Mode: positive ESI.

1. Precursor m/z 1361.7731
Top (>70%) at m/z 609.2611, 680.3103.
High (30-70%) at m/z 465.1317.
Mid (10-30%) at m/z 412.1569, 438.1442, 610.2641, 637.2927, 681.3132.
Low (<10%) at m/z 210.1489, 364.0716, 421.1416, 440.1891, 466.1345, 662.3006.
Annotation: No annotation. RT = 8.1 min

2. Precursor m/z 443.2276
Top (>70%) at m/z 109.0285 [C6H5O2+].
High (30-70%) at m/z 99.0805 [C6H11O+], 127.0391 [C6H7O3+].
Mid (10-30%) at m/z 69.0700 [C5H9+], 71.0857 [C5H11+], 169.0497 [C8H9O4+].
Low (<10%) at m/z 81.0336 [C5H5O+], 81.0700, 83.0856, 95.0856, 97.0285 [C5H5O2+], 110.0319, 139.0391 [C7H7O3+], 188.0706.
Annotation: Ion formula C22H35O9+; adduct and structure open. Estimated probability 0.97. RT = 8.1 min

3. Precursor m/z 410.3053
Top (>70%) at m/z 206.1540 [C13H20NO+], 410.3067 [C27H40NO2+ (precursor)].
High (30-70%) at m/z 71.0492 [C4H7O+], 81.0699 [C6H9+], 392.2952 [C27H38NO+].
Mid (10-30%) at m/z 69.0700 [C5H9+], 72.0808 [C4H10N+], 187.1482 [C14H19+].
Low (<10%) at m/z 95.0856 [C7H11+], 123.1168 [C9H15+], 207.1574, 211.1482 [C16H19+], 269.1900 [C19H25O+], 393.2990.
Annotation: Ion formula C27H40NO2+; adduct and structure open. Estimated probability 0.93. RT = 8.1 min

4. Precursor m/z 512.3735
Top (>70%) at m/z 69.0700 [C5H9+].
High (30-70%) at m/z 83.0856 [C6H11+], 368.3522, 379.3357 [C28H43+].
Mid (10-30%) at m/z 57.0702 [C4H9+], 81.0699 [C6H9+], 95.0856 [C7H11+], 107.0492 [C7H7O+], 125.1326 [C9H17+], 135.0807 [C9H11O+], 135.1170 [C10H15+], 145.1013 [C11H13+], 159.1171 [C12H15+], 311.2945 [C20H39O2+].
Annotation: Ion formula probably C32H50NO4+. Estimated probability 0.60. RT = 8.1 min

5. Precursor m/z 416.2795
Top (>70%) at m/z 200.0919 [C9H14NO4+], 398.2689 [C25H36NO3+].
Mid (10-30%) at m/z 119.0857 [C9H11+], 156.1020 [C8H14NO2+], 161.1325 [C12H17+], 168.1020 [C9H14NO2+], 214.1074 [C10H16NO4+], 253.1952, 271.2057, 326.2113 [C21H28NO2+], 344.2220 [C21H30NO3+], 380.2585 [C25H34NO2+], 399.2722, 416.2784 [C25H38NO4+ (precursor)].
Annotation: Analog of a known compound (CCC(C)c1c(O)c(C(=O)C2C3C(C)CC(C)CC3C=CC2C2(C)OC2C)c(O)n1C); mass difference -14.0157, -CH2. Likely C25H37NO4, observed as [M+H]+. Most simply one CH2 fewer (demethylated form or lower homolog), position undetermined. The formula is firmer than the structure. RT = 8.2 min

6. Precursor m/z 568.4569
Top (>70%) at m/z 368.3522 [C23H46NO2+].
High (30-70%) at m/z 123.1169 [C9H15+], 311.2946 [C20H39O2+], 568.4579 [C33H62NO6+ (precursor)].
Mid (10-30%) at m/z 81.0700 [C6H9+], 102.0914 [C5H12NO+], 369.3556.
Low (<10%) at m/z 84.0808 [C5H10N+], 168.1384 [C10H18NO+], 184.1698 [C11H22NO+], 287.0301, 312.2981, 415.1651, 527.2414.
Annotation: Likely formula C33H61NO6 ([M+H]+, ion C33H62NO6+). Estimated probability 0.94. RT = 8.2 min.
Ranked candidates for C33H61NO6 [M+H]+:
  22% CCCCCCCCCCCCCCCCCC(=O)OCCN1C(C)(C)CC(OC(=O)CCC(=O)O)CC1(C)C (in silico)
  78% something else

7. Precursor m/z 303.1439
Top (>70%) at m/z 71.0856 [C5H11+], 99.0805 [C6H11O+].
High (30-70%) at m/z 97.0285 [C5H5O2+], 127.0391 [C6H7O3+].
Mid (10-30%) at m/z 81.0336 [C5H5O+], 85.0285 [C4H5O2+], 109.0285 [C6H5O2+], 113.0598 [C6H9O2+], 187.0603 [C8H11O5+].
Low (<10%) at m/z 69.0337 [C4H5O+], 99.0442 [C5H7O2+], 214.1073, 243.1224 [C12H19O5+], 261.0755.
Annotation: Ion formula C14H23O7+; adduct and structure open. Estimated probability 0.99. RT = 8.2 min

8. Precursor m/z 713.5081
Top (>70%) at m/z 210.1490 [C12H20NO2+].
High (30-70%) at m/z 100.1121 [C6H14N+], 224.1646 [C13H22NO2+], 228.1595 [C12H22NO3+].
Mid (10-30%) at m/z 200.1647 [C11H22NO2+], 242.1751 [C13H24NO3+], 342.2274, 696.4786 [C37H66N3O9+].
Low (<10%) at m/z 211.1523, 214.1802 [C12H24NO2+], 283.2632, 328.2118 [C17H30NO5+], 569.3791 [C30H53N2O8+], 697.4816.
Annotation: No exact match. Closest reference: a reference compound, CCC(C)C1C(=O)OC(C(C)C)C(=O)N(C)C(C(C)C)C(=O)OC(C(C)C)C(=O)N(C)C(C(C)C)C(=O)OC(CC(C)C)C(=O)N1C ([M+NH4]+ 685.4746), shifted by +28.0313 (+C2H4). Formula C37H65N3O9, [M+NH4]+. The formula is firmer than the structure. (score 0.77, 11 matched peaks). RT = 8.3 min

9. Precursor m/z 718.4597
Top (>70%) at m/z 718.4604 [C37H65N3NaO9+ (precursor)].
Mid (10-30%) at m/z 308.2947 [C20H38NO+], 364.2094.
Low (<10%) at m/z 210.1488 [C12H20NO2+], 232.1309 [C12H19NNaO2+], 246.1465 [C13H21NNaO2+], 282.2790 [C18H36NO+], 306.2791 [C20H36NO+], 307.2825, 313.2737 [C19H37O3+], 314.2770, 350.1938 [C17H29NNaO5+], 577.5167, 591.3620 [C30H52N2NaO8+].
Annotation: Likely formula C37H65N3O9 ([M+Na]+, ion C37H65N3NaO9+). Estimated probability 0.95. RT = 8.3 min

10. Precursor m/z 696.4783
Top (>70%) at m/z 100.1121 [C6H14N+], 210.1490 [C12H20NO2+].
High (30-70%) at m/z 224.1646 [C13H22NO2+], 228.1595 [C12H22NO3+].
Mid (10-30%) at m/z 200.1647 [C11H22NO2+], 242.1751 [C13H24NO3+], 342.2274 [C18H32NO5+].
Low (<10%) at m/z 211.1524, 214.1803 [C12H24NO2+], 225.1680, 229.1630, 328.2118 [C17H30NO5+], 469.3272 [C25H45N2O6+], 569.3796 [C30H53N2O8+].
Annotation: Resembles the [M+H]+ spectrum of a known compound (CCC(C)C1C(=O)OC(C(C)C)C(=O)N(C)C(C(C)C)C(=O)OC(C(C)C)C(=O)N(C)C(C(C)C)C(=O)OC(CC(C)C)C(=O)N1C, m/z 668.4481); the precursor differs by +C2H4. Likely C37H65N3O9, observed as [M+H]+. RT = 8.3 min

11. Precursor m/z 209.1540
Top (>70%) at m/z 81.0700 [C6H9+], 95.0856 [C7H11+], 154.0500, 173.1327 [C13H17+], 209.1535 [C13H21O2+ (precursor)].
High (30-70%) at m/z 67.0544 [C5H7+], 93.0700 [C7H9+], 107.0856 [C8H11+], 131.0857 [C10H11+], 149.1326 [C11H17+], 151.0391, 167.1067 [C10H15O2+], 191.1432 [C13H19O+].
Mid (10-30%) at m/z 167.0704.
Annotation: Ion formula C13H21O2+; adduct and structure open. Estimated probability 1.00. RT = 8.4 min

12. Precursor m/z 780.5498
Top (>70%) at m/z 146.9818 [C2H5NaO4P+].
High (30-70%) at m/z 86.0965 [C5H12N+], 184.0734, 597.4852.
Mid (10-30%) at m/z 575.5031, 721.4768 [C39H71NaO8P+], 780.5502 [C42H80NNaO8P+ (precursor)].
Low (<10%) at m/z 57.0702 [C4H9+], 67.0544 [C5H7+], 81.0699 [C6H9+], 95.0856 [C7H11+], 309.2789 [C20H37O2+], 598.4888, 722.4810.
Annotation: Likely formula C42H80NO8P ([M+Na]+, ion C42H80NNaO8P+). Estimated probability 0.96. RT = 8.4 min

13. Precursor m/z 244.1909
Top (>70%) at m/z 163.1483 [C12H19+], 181.1589 [C12H21O+].
High (30-70%) at m/z 81.0700 [C6H9+], 83.0856 [C6H11+], 97.1013 [C7H13+], 121.1013 [C9H13+].
Mid (10-30%) at m/z 55.0546 [C4H7+], 67.0544 [C5H7+], 69.0700 [C5H9+], 95.0856 [C7H11+], 107.0856 [C8H11+], 111.0805 [C7H11O+], 226.1803 [C13H24NO2+], 244.1911 [C13H26NO3+ (precursor)].
Annotation: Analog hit: Brassylic acid | O=C(O)CCCCCCCCCCCC(=O)O | [M+H]+ | delta -0.9840 | +HN -O. That gives C13H25NO3 ([M+H]+). Reads as O replaced by NH (such as acid to amide). Treat the relationship as a lead only. RT = 8.4 min

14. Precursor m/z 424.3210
Top (>70%) at m/z 220.1697 [C14H22NO+], 424.3211 [C28H42NO2+ (precursor)].
High (30-70%) at m/z 81.0700 [C6H9+], 406.3104 [C28H40NO+].
Mid (10-30%) at m/z 86.0965 [C5H12N+].
Low (<10%) at m/z 107.0856 [C8H11+], 187.1482 [C14H19+], 221.1731, 234.1852 [C15H24NO+], 293.2265 [C22H29+], 314.2116 [C20H28NO2+], 328.2271 [C21H30NO2+], 396.3264 [C27H42NO+], 407.3136.
Annotation: Ion formula C28H42NO2+; adduct and structure open. Estimated probability 0.93. RT = 8.5 min

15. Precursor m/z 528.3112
Top (>70%) at m/z 253.1587 [C18H21O+], 323.2368 [C23H31O+].
Mid (10-30%) at m/z 107.0492 [C7H7O+], 324.2403, 528.3104 [C34H42NO4+ (precursor)].
Low (<10%) at m/z 95.0855 [C7H11+], 109.1012 [C8H13+], 161.0597 [C10H9O2+], 225.1639 [C17H21+], 227.1434 [C16H19O+], 254.1621, 267.1746 [C19H23O+], 295.2419 [C22H31+], 305.2263 [C23H29+].
Annotation: Ion formula C34H42NO4+; adduct and structure open. Estimated probability 0.94. RT = 8.5 min

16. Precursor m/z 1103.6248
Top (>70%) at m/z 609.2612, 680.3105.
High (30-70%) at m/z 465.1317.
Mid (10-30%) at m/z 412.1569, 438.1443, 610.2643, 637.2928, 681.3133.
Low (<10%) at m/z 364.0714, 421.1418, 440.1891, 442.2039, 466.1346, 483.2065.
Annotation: No annotation. RT = 8.5 min

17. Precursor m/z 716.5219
Top (>70%) at m/z 306.2792 [C20H36NO+].
Mid (10-30%) at m/z 282.2793 [C18H36NO+], 307.2826, 313.2738 [C19H37O3+].
Low (<10%) at m/z 57.0702 [C4H9+], 67.0544, 71.0856 [C5H11+], 81.0700 [C6H9+], 85.1012, 95.0856 [C7H11+], 109.1013, 314.2773, 337.2739 [C21H37O3+], 575.5032 [C37H67O4+].
Annotation: [M+H]+ of PE 34:2, C39H74NO8P. Estimated probability 0.93. RT = 8.5 min

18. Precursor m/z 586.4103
Top (>70%) at m/z 586.4110 [C35H56NO6+ (precursor)].
High (30-70%) at m/z 60.0447 [C2H6NO+].
Low (<10%) at m/z 67.0544 [C5H7+], 69.0700 [C5H9+], 74.0601 [C3H8NO+], 81.0699 [C6H9+], 83.0856 [C6H11+], 93.0700, 95.0856 [C7H11+], 109.1013 [C8H13+], 262.2525, 280.2636 [C18H34NO+], 293.2115 [C18H29O3+], 298.2742 [C18H36NO2+].
Annotation: Ion formula C35H56NO6+; adduct and structure open. Estimated probability 0.93. RT = 8.5 min

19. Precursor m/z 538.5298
Top (>70%) at m/z 538.5314 [C33H68N3O2+ (precursor)].
High (30-70%) at m/z 170.1540 [C10H20NO+], 184.1697 [C11H22NO+].
Low (<10%) at m/z 72.0809 [C4H10N+], 113.0961 [C7H13O+], 127.1119 [C8H15O+], 156.1384 [C9H18NO+], 185.1732, 338.3417 [C22H44NO+], 352.3576 [C23H46NO+], 394.3791 [C24H48N3O+], 510.5016, 520.5245, 521.5045 [C33H65N2O2+].
Annotation: Likely formula C33H67N3O2 ([M+H]+, ion C33H68N3O2+). Estimated probability 0.82. RT = 8.5 min

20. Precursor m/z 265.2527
Top (>70%) at m/z 265.2528 [C18H33O+ (precursor)].
High (30-70%) at m/z 83.0856 [C6H11+], 95.0856 [C7H11+], 247.2422 [C18H31+].
Mid (10-30%) at m/z 55.0546 [C4H7+], 67.0544 [C5H7+], 69.0700 [C5H9+], 81.0700 [C6H9+], 97.1013 [C7H13+], 109.1013 [C8H13+], 111.1169 [C8H15+], 121.1013 [C9H13+], 135.1169 [C10H15+], 149.1326 [C11H17+].
Annotation: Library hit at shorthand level: FA 18:1 | C18H34O2 | [M+H-H2O]+. The chain is known only by its carbons and double bonds. RT = 8.5 min

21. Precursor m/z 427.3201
Top (>70%) at m/z 69.0700 [C5H9+], 161.1325 [C12H17+].
High (30-70%) at m/z 168.1020, 427.3216 [C28H43O3+ (precursor)].
Mid (10-30%) at m/z 57.0702 [C4H9+], 81.0699 [C6H9+], 83.0856 [C6H11+], 95.0856 [C7H11+], 105.0700 [C8H9+], 119.0856 [C9H11+], 189.1275 [C13H17O+], 194.1178, 261.1852 [C17H25O2+], 409.3122.
Annotation: Ion formula C28H43O3+; adduct and structure open. Estimated probability 1.00. RT = 8.6 min.
Ranked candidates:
  7% 5,8-Epidioxyergosta-6,9(11),22-trien-3-ol, CC(C)C(C)C=CC(C)C1CCC2C34C=CC5(CC(O)CCC5(C)C3=CCC12C)OO4 as [M+H]+
  4% 3beta,5alpha,9alpha-trihydroxyergosta-7,22-dien-6-one, CC(C)C(C)C=CC(C)C1CCC2C3=CC(=O)C4(O)CC(O)CCC4(C)C3(O)CCC21C as [M+H-H2O]+
  89% something else

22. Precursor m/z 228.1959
Top (>70%) at m/z 81.0336 [C5H5O+].
High (30-70%) at m/z 69.0337 [C4H5O+], 81.0700 [C6H9+], 83.0856 [C6H11+], 95.0856 [C7H11+], 109.0285, 109.1013 [C8H13+], 127.0391, 175.1483 [C13H19+], 193.1589 [C13H21O+].
Mid (10-30%) at m/z 67.0544 [C5H7+], 69.0700 [C5H9+], 97.1013 [C7H13+], 163.9650.
Annotation: Ion formula C13H26NO2+; adduct and structure open. Estimated probability 1.00. RT = 8.6 min

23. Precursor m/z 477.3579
Top (>70%) at m/z 69.0701 [C5H9+], 309.2790 [C20H37O2+].
High (30-70%) at m/z 83.0856 [C6H11+], 285.2215 [C20H29O+], 303.1955 [C19H27O3+], 310.2823, 427.3206 [C28H43O3+].
Mid (10-30%) at m/z 71.0857 [C5H11+], 95.0857 [C7H11+], 99.0806 [C6H11O+], 109.0285 [C6H5O2+], 253.1954 [C19H25+], 285.1855, 317.2476 [C21H33O2+].
Annotation: Ion formula C29H49O5+; adduct and structure open. Estimated probability 0.93. RT = 8.6 min

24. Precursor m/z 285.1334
Top (>70%) at m/z 71.0856 [C5H11+], 99.0805 [C6H11O+].
Mid (10-30%) at m/z 81.0336 [C5H5O+], 109.0285 [C6H5O2+], 127.0390 [C6H7O3+], 285.1335 [C14H21O6+ (precursor)].
Low (<10%) at m/z 53.0026, 72.0889, 88.0757, 97.0285, 99.0442, 100.0837.
Annotation: Ion formula probably C14H21O6+. Estimated probability 0.82. RT = 8.6 min

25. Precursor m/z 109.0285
Top (>70%) at m/z 81.0336 [C5H5O+].
High (30-70%) at m/z 53.0390 [C4H5+], 109.0285 [C6H5O2+ (precursor)].
Low (<10%) at m/z 54.0424, 67.0544, 82.0369.
Annotation: Ion formula C6H5O2+; adduct and structure open. Estimated probability 1.00. RT = 8.6 min.
Ranked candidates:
  27% 1,4-benzoquinone, O=C1C=CC(=O)C=C1 as [M+H]+
  10% 5-Hydroxymethyl-2-furancarboxaldehyde, O=Cc1ccc(CO)o1 as [M+H-H2O]+
  6% 1,2-Benzoquinone, O=C1C=CC=CC1=O as [M+H]+
  57% something else

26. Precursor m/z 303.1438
Top (>70%) at m/z 71.0856 [C5H11+], 99.0805 [C6H11O+].
High (30-70%) at m/z 97.0285 [C5H5O2+], 127.0390 [C6H7O3+].
Mid (10-30%) at m/z 81.0336 [C5H5O+], 85.0284 [C4H5O2+], 109.0285 [C6H5O2+], 113.0597 [C6H9O2+], 187.0602 [C8H11O5+], 258.1491.
Low (<10%) at m/z 69.0336 [C4H5O+], 98.0238, 99.0442 [C5H7O2+], 243.1224 [C12H19O5+].
Annotation: Ion formula C14H23O7+; adduct and structure open. Estimated probability 0.99. RT = 8.6 min

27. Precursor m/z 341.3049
Top (>70%) at m/z 341.3049 [C21H41O3+ (precursor)].
High (30-70%) at m/z 57.0702 [C4H9+], 71.0856 [C5H11+].
Mid (10-30%) at m/z 57.0338 [C3H5O+], 81.0699 [C6H9+], 85.1012 [C6H13+], 95.0855 [C7H11+].
Low (<10%) at m/z 67.0544 [C5H7+], 69.0700 [C5H9+], 83.0855 [C6H11+], 97.1012 [C7H13+], 99.0805 [C6H11O+], 109.1012 [C8H13+], 123.1168 [C9H15+].
Annotation: Ion formula C21H41O3+; adduct and structure open. Estimated probability 1.00. RT = 8.6 min

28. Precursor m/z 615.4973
Top (>70%) at m/z 615.5007 [C39H67O5+ (precursor)].
High (30-70%) at m/z 67.0544 [C5H7+], 81.0700 [C6H9+], 95.0856 [C7H11+].
Mid (10-30%) at m/z 69.0700 [C5H9+], 83.0856 [C6H11+], 93.0700 [C7H9+], 107.0856 [C8H11+], 109.1013 [C8H13+], 119.0856 [C9H11+], 121.1013 [C9H13+], 133.1013 [C10H13+], 135.1169 [C10H15+], 335.2578 [C21H35O3+].
Annotation: Likely formula C39H66O5 ([M+H]+, ion C39H67O5+). Estimated probability 0.96. RT = 8.6 min

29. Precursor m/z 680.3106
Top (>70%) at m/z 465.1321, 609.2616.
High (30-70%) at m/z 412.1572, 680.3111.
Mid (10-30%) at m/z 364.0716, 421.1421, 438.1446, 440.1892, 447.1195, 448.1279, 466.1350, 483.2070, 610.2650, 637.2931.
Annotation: Unassigned. RT = 8.6 min

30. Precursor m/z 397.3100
Top (>70%) at m/z 397.3100 [C27H41O2+ (precursor)].
High (30-70%) at m/z 69.0701 [C5H9+], 147.1170 [C11H15+], 161.1326 [C12H17+], 168.1020, 200.0920, 253.1953 [C19H25+].
Mid (10-30%) at m/z 81.0700 [C6H9+], 95.0856 [C7H11+], 109.1013 [C8H13+], 145.1013 [C11H13+], 159.1169 [C12H15+], 379.2992 [C27H39O+], 380.2598.
Annotation: Ion formula C27H41O2+; adduct and structure open. Estimated probability 0.99. RT = 8.7 min.
Ranked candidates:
  24% diosgenin, CC1CCC2(OC1)OC1CC3C4CC=C5CC(O)CCC5(C)C4CCC3(C)C1C2C as [M+H-H2O]+
  7% Spirosta-3,5-diene, CC1CCC2(OC1)OC1CC3C4CC=C5C=CCCC5(C)C4CCC3(C)C1C2C as [M+H]+
  4% C=C1C2CC3C(CCC4CC(O)CCC43C)C2CC2OC3(CCC(C)CO3)C(C)C12 as [M+H-H2O]+
  4% Chlorogenin, CC1CCC2(OC1)OC1CC3C4CC(O)C5CC(O)CCC5(C)C4CCC3(C)C1C2C as [M+H-2H2O]+
  61% something else

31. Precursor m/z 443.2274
Top (>70%) at m/z 109.0285 [C6H5O2+].
High (30-70%) at m/z 99.0806 [C6H11O+], 127.0391 [C6H7O3+].
Mid (10-30%) at m/z 71.0857 [C5H11+], 169.0497 [C8H9O4+].
Low (<10%) at m/z 57.0702 [C4H9+], 69.0700 [C5H9+], 81.0336 [C5H5O+], 97.0285 [C5H5O2+], 110.0317, 139.0392 [C7H7O3+], 161.1325 [C12H17+], 214.1076, 424.3293.
Annotation: Ion formula C22H35O9+; adduct and structure open. Estimated probability 0.97. RT = 8.7 min

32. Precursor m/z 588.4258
Top (>70%) at m/z 588.4260 [C35H58NO6+ (precursor)].
High (30-70%) at m/z 60.0447 [C2H6NO+].
Mid (10-30%) at m/z 282.2793 [C18H36NO+], 300.2897 [C18H38NO2+].
Low (<10%) at m/z 56.0499, 57.0702, 69.0700, 74.0601, 81.0700, 95.0856 [C7H11+], 252.2684, 264.2690 [C18H34N+], 270.2794, 570.4168.
Annotation: Ion formula probably C35H58NO6+. Estimated probability 0.81. RT = 8.7 min

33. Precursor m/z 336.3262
Top (>70%) at m/z 81.0700 [C6H9+], 95.0856 [C7H11+], 319.2995 [C22H39O+].
High (30-70%) at m/z 67.0544 [C5H7+], 69.0700 [C5H9+], 83.0856 [C6H11+], 97.1013 [C7H13+], 109.1013 [C8H13+], 123.1169 [C9H15+], 301.2889 [C22H37+], 336.3261 [C22H42NO+ (precursor)].
Mid (10-30%) at m/z 55.0546 [C4H7+], 121.1013 [C9H13+], 135.1169 [C10H15+].
Annotation: Likely formula C22H41NO ([M+H]+, ion C22H42NO+). Estimated probability 0.93. RT = 8.8 min

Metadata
Acquired on: Q Exactive
Method: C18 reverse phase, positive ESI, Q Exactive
Run type: pooled QC
Project: Chemical and Genetic Fungal Diversity
Accession: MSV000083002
